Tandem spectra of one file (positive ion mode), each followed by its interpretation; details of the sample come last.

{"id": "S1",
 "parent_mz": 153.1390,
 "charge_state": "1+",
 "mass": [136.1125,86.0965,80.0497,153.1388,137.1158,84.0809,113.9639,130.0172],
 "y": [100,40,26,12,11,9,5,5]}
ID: Assigned ions: 136.1125 C9H14N+, 86.0965 C5H12N+, 84.0809 C5H10N+, 80.0497 C5H6N+. Ion formula C9H17N2+; adduct and structure open. Retention time: 2.2 min.

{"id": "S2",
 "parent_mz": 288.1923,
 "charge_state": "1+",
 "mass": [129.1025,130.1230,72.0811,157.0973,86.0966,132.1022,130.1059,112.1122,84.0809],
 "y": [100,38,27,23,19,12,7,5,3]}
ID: Main product ions: 157.0973 C7H13N2O2+, 130.1230 C7H16NO+, 129.1025 C6H13N2O+, 72.0811 C4H10N+. C13H26N3O4+; most likely C13H25N3O4 as [M+H]+. No structure assigned. Likely class: Carboxylic acids and derivatives. Retention time: 2.2 min.
Ranked candidates for C13H25N3O4 [M+H]+: Gly-Val-Leu, CC(C)CC(NC(=O)C(NC(=O)CN)C(C)C)C(=O)O, p=0.32 | Gly-Val-Ile, CCC(C)C(NC(=O)C(NC(=O)CN)C(C)C)C(=O)O, p=0.07 | not listed, p=0.61

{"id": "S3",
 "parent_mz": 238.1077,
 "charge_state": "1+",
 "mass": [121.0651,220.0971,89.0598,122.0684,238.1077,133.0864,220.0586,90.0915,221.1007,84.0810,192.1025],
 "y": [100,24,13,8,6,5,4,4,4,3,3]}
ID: Main product ions: 220.0971 C12H14NO3+, 121.0651 C8H9O+, 89.0598 C4H9O2+. Ion formula C12H16NO4+; adduct and structure open. Likely class: Phenols. Retention time: 2.2 min.

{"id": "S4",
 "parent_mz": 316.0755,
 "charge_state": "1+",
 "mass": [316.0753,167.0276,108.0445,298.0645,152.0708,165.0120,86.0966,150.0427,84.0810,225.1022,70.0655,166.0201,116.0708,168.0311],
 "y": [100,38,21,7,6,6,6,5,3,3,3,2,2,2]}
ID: Main product ions: 298.0645 C15H12N3O2S+, 167.0276 C7H7N2OS+, 108.0445 C6H6NO+. C15H14N3O3S+; most likely C15H13N3O3S as [M+H]+. No structure assigned. Retention time: 2.2 min.

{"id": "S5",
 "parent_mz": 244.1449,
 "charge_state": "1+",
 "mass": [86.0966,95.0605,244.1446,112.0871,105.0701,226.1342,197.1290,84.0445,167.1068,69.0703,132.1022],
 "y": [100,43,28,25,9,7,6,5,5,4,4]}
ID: Fragments: 112.0871 C5H10N3+, 105.0701 C8H9+, 95.0605 C5H7N2+, 86.0966 C5H12N+. Tentative: FA 9:4 amide of histamine (C14H17N3O, [M+H]+). Compound class: N-acyl amide. Retention time: 2.2 min.

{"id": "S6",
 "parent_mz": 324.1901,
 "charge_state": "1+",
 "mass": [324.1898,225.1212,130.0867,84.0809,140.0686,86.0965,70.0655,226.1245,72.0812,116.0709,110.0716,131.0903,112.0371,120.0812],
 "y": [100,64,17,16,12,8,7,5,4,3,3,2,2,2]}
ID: Fragment formulas: 225.1212 C9H18N2NaO3+, 140.0686 C5H11NNaO2+, 130.0867 C6H12NO2+, 86.0965 C5H12N+, 84.0809 C5H10N+, 70.0655 C4H8N+. C14H27N3NaO4+; most likely C14H27N3O4 as [M+Na]+. No structure assigned. Retention time: 2.2 min.
Ranked candidates for C14H27N3O4 [M+Na]+: Leu-Ala-Val, CC(C)CC(N)C(=O)NC(C)C(=O)NC(C(=O)O)C(C)C, p=0.08 | Ile-Ala-Val, CCC(C)C(N)C(=O)NC(C)C(=O)NC(C(=O)O)C(C)C, p=0.07 | Ala-Leu-Val, CC(C)CC(NC(=O)C(C)N)C(=O)NC(C(=O)O)C(C)C, p=0.06 | Ala-Ile-Val, CCC(C)C(NC(=O)C(C)N)C(=O)NC(C(=O)O)C(C)C, p=0.05 | not listed, p=0.74

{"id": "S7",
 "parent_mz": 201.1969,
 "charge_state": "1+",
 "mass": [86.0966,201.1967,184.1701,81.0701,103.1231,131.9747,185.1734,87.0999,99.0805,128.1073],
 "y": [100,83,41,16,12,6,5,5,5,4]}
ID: Peaks explained: 184.1701 C11H22NO+, 86.0966 C5H12N+. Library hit: CCCCCC(=O)NCCCCCN; C11H24N2O; [M+H]+. Retention time: 2.2 min.

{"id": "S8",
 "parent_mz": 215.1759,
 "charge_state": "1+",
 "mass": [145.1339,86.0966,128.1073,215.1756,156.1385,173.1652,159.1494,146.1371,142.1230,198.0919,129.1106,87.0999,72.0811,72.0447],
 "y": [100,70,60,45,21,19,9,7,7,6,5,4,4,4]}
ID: Fragment formulas: 156.1385 C9H18NO+, 145.1339 C7H17N2O+, 128.1073 C7H14NO+, 86.0966 C5H12N+. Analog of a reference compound (CCC(=O)NCCCCCNC(C)=O); mass difference +14.0157, +CH2. Ion C11H23N2O2+, neutral C11H22N2O2. Probably one more CH2 (methylated form or homolog); the site is not known. Retention time: 2.2 min.

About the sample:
Source: Homo sapiens
Acquired on: Q Exactive
Study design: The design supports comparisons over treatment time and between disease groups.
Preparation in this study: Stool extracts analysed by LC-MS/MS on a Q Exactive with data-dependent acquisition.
Time: week 2
Material: feces
Clinical group: Crohn's disease
Dataset: Untargeted Metabolomics Samples UCSD
